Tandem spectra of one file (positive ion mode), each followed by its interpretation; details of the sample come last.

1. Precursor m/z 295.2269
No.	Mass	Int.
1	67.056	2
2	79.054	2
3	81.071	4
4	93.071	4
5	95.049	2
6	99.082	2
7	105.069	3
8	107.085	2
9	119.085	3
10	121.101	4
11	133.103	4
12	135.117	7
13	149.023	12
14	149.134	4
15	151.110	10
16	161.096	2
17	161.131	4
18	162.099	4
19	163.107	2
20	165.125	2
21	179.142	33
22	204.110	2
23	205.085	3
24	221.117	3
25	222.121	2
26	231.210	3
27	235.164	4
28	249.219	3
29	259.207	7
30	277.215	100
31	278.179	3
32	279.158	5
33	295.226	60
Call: Level 3: C18H30O3 | [M+H]+ | FA 18:3;O or isomer. Only the carbons, unsaturation and extra oxygens of the chain are known. Belongs to fatty acid. RT = 570 s.
Annotated peaks: 79.054: C6H7+ | 105.069: C8H9+ (C10H22O3 lost) | 107.085: C8H11+ (C10H20O3 lost) | 119.085: C9H11+ (C9H20O3 lost) | 121.101: C9H13+ (C9H18O3 lost) | 135.117: C10H15+ (C8H16O3 lost) | 179.142: C12H19O+ (C6H12O2 lost) | 231.210: C17H27+ (CH2O2 + H2O lost) | 249.219: C17H29O+ (CH2O2 lost) | 259.207: C18H27O+ (2 H2O lost) | 277.215: C18H29O2+ (H2O lost) | 295.226: C18H31O3+ (precursor)

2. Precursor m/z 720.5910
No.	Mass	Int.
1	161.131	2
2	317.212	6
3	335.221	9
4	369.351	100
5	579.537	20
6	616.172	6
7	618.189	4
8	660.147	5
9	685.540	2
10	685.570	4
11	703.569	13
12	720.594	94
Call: Ion C47H78NO4+, likely [M+NH4]+ of C47H74O4; structure open. Class: Steroids and steroid derivatives. Confidence 0.96. RT = 547 s.
Ranked candidates for C47H74O4 [M+NH4]+: 0.54 CCCCCC(O)C=CC1C(=O)C=CC1CC=CCCCC(=O)OC1CCC2(C)C(=CCC3C2CCC2(C)C(C(C)CCCC(C)C)CCC32)C1 | 0.46 something else
Annotated peaks: 317.212: C20H29O3+ | 335.221: C20H31O4+ | 369.351: C27H45+ | 703.569: C47H75O4+ (NH3 lost) | 720.594: C47H78NO4+ (precursor)

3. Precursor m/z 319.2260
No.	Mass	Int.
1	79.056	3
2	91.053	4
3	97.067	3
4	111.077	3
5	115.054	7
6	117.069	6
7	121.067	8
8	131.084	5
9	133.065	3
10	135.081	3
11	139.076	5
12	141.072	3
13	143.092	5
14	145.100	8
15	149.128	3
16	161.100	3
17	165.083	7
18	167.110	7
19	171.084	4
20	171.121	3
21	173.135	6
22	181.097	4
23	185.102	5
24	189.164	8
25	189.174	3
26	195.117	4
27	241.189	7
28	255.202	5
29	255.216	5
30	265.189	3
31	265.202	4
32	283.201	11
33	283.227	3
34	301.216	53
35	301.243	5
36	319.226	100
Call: Composition C20H31O3+; not identified further. Confidence 0.97. RT = 516 s.
Annotated peaks: 91.053: C7H7+ | 115.054: C9H7+ | 117.069: C9H9+ | 133.065: C9H9O+ (C11H22O2 lost) | 135.081: C9H11O+ (C11H20O2 lost) | 145.100: C11H13+ (C9H18O3 lost) | 189.164: C14H21+ (C6H10O3 lost) | 301.216: C20H29O2+ (H2O lost) | 319.226: C20H31O3+ (precursor)

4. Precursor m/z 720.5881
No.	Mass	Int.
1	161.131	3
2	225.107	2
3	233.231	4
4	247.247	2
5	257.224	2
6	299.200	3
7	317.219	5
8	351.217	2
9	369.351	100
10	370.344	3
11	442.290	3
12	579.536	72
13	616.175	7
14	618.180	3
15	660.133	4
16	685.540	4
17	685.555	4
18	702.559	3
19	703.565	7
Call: Composition C47H78NO4+; not identified further. Class: Steroids and steroid derivatives. Confidence 0.99. RT = 499 s.
Annotated peaks: 369.351: C27H45+ | 703.565: C47H75O4+ (NH3 lost)

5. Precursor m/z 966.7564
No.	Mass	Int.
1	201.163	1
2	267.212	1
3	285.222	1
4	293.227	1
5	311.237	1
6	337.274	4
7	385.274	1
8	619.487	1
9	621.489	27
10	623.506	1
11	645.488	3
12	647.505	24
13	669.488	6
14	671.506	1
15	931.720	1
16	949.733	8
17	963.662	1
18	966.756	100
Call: Composition C63H100NO6+; not identified further. Class: Glycerolipids. Confidence 0.99. RT = 583 s.
Annotated peaks: 267.212: C20H27+ | 311.237: C22H31O+ | 337.274: C21H37O3+ | 645.488: C43H65O4+ | 669.488: C45H65O4+ | 949.733: C63H97O6+ (NH3 lost) | 966.756: C63H100NO6+ (precursor)

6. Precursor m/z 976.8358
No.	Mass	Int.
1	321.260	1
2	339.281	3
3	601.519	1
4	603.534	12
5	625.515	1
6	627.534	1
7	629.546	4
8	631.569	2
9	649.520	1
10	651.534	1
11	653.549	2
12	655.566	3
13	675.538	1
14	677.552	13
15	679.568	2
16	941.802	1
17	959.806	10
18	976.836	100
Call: Level 3: TG 60:8 | C63H106O6 | [M+NH4]+. RT = 632 s.
Annotated peaks: 601.519: C39H69O4+ | 603.534: C39H71O4+ | 625.515: C41H69O4+ | 627.534: C41H71O4+ | 629.546: C41H73O4+ | 649.520: C43H69O4+ | 651.534: C43H71O4+ | 653.549: C43H73O4+ | 655.566: C43H75O4+ | 675.538: C45H71O4+ | 677.552: C45H73O4+ | 679.568: C45H75O4+ | 959.806: C63H107O6+ (NH3 lost) | 976.836: C63H110NO6+ (precursor)

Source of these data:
Organism or sample type: Mus musculus
Study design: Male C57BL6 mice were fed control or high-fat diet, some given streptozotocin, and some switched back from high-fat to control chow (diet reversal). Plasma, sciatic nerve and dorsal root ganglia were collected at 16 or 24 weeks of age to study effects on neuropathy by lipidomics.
This injection: time: 24 weeks of age; strain: C57BL/6; treatment: high-fat diet, diet reversed to control; material: plasma
Dataset: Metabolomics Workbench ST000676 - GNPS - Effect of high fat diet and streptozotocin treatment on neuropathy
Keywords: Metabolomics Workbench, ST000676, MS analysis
